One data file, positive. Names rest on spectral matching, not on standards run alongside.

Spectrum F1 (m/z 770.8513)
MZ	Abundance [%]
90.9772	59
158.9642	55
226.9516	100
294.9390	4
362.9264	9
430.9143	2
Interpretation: Unknown. It comes off at 51 s.

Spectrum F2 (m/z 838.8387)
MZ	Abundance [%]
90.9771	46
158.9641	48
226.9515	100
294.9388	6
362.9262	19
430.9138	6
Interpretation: No confident match or formula. It comes off at 52 s.

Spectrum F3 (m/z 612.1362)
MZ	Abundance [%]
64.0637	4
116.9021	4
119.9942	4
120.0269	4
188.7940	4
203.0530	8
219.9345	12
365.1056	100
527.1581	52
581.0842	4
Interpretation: Unknown. It comes off at 61 s.

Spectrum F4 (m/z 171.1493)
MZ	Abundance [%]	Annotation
55.0549	11	C4H7+ loss of C5H12N2O
72.0451	92	C3H6NO+ loss of C6H13N
83.0862	24	C6H11+ loss of C3H8N2O
89.0715	100	C3H9N2O+ loss of C6H10
171.1493	87	precursor
Interpretation: Likely formula C9H18N2O ([M+H]+, ion C9H19N2O+). It comes off at 61 s.
Candidates for C9H18N2O [M+H]+, with the chance of each: 3-Cyclohexyl-1,1-dimethylurea, CN(C)C(=O)NC1CCCCC1, p=28%; none of these, p=72%

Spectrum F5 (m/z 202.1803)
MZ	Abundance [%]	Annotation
57.0706	2
62.0607	27	C2H8NO+ loss of C9H16O
85.0653	6	C5H9O+ loss of C6H15NO
102.0918	70	C5H12NO+ loss of C6H12O
114.9566	1
123.1171	5	C9H15+ loss of C2H9NO2
146.1173	2	C7H16NO2+ loss of C4H8
202.1802	100	precursor
Interpretation: [M+H]+ of 4-Hydroxy-1-(2-hydroxyethyl)-2,2,6,6-tetramethylpiperidine (C11H23NO2); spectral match. CC1(C)CC(O)CC(C)(C)N1CCO. It comes off at 62 s.

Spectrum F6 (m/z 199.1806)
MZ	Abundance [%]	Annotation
55.0550	4	C4H7+ loss of C7H16N2O
69.0703	3
72.0449	8	C3H6NO+ loss of C8H17N
74.0970	100	C4H12N+ loss of C7H11NO
83.0860	8	C6H11+ loss of C5H12N2O
95.0606	2
100.0761	29	C5H10NO+ loss of C6H13N
199.1805	27	precursor
Interpretation: Likely formula C11H22N2O ([M+H]+, ion C11H23N2O+). Likely class: Organic carbonic acids and derivatives. It comes off at 63 s.
Candidates for C11H22N2O [M+H]+, with the chance of each: 3-cyclohexyl-1,1-diethylurea, CCN(CC)C(=O)NC1CCCCC1, p=20%; none of these, p=80%

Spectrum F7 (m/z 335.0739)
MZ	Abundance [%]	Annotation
75.0447	2
81.0340	8	C5H5O+
85.0288	3
98.9846	100	H4O4P+
109.0288	17	C6H5O2+
127.0389	3
163.0591	3
164.9202	5
173.0208	21	C3H10O6P+ loss of C6H10O5
261.0369	10	C6H14O9P+ loss of C3H6O2
Interpretation: Likely formula C9H19O11P ([M+H]+, ion C9H20O11P+). Likely class: Glycerophospholipids. It comes off at 65 s.
Candidates for C9H19O11P [M+H]+, with the chance of each: Glycerylphosphoinositol, O=P(O)(OCC(O)CO)OC1C(O)C(O)C(O)C(O)C1O, p=39%; O=P(O)(OCC(O)CO)OC1OC(CO)C(O)C(O)C1O, p=4%; O=P(O)(OC(CO)CO)OC1C(O)C(O)C(O)C(O)C1O (in silico), p=3%; none of these, p=54%

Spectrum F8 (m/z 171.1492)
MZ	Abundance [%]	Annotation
55.0549	8	C4H7+ loss of C5H12N2O
69.0704	3
72.0450	85	C3H6NO+ loss of C6H13N
83.0861	24	C6H11+ loss of C3H8N2O
89.0715	100	C3H9N2O+ loss of C6H10
171.1493	91	precursor
Interpretation: Likely formula C9H18N2O ([M+H]+, ion C9H19N2O+). It comes off at 67 s.
Candidates for C9H18N2O [M+H]+, with the chance of each: 3-Cyclohexyl-1,1-dimethylurea, CN(C)C(=O)NC1CCCCC1, p=28%; none of these, p=72%

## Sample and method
Source: Pleurocapsa sp. PCC 7327
Mass spectrometer: Q Exactive HF
This injection: material: cell pellet; extract: methanol-water (4:1); method: C18 reverse phase, positive ESI, Q Exactive HF
Dataset: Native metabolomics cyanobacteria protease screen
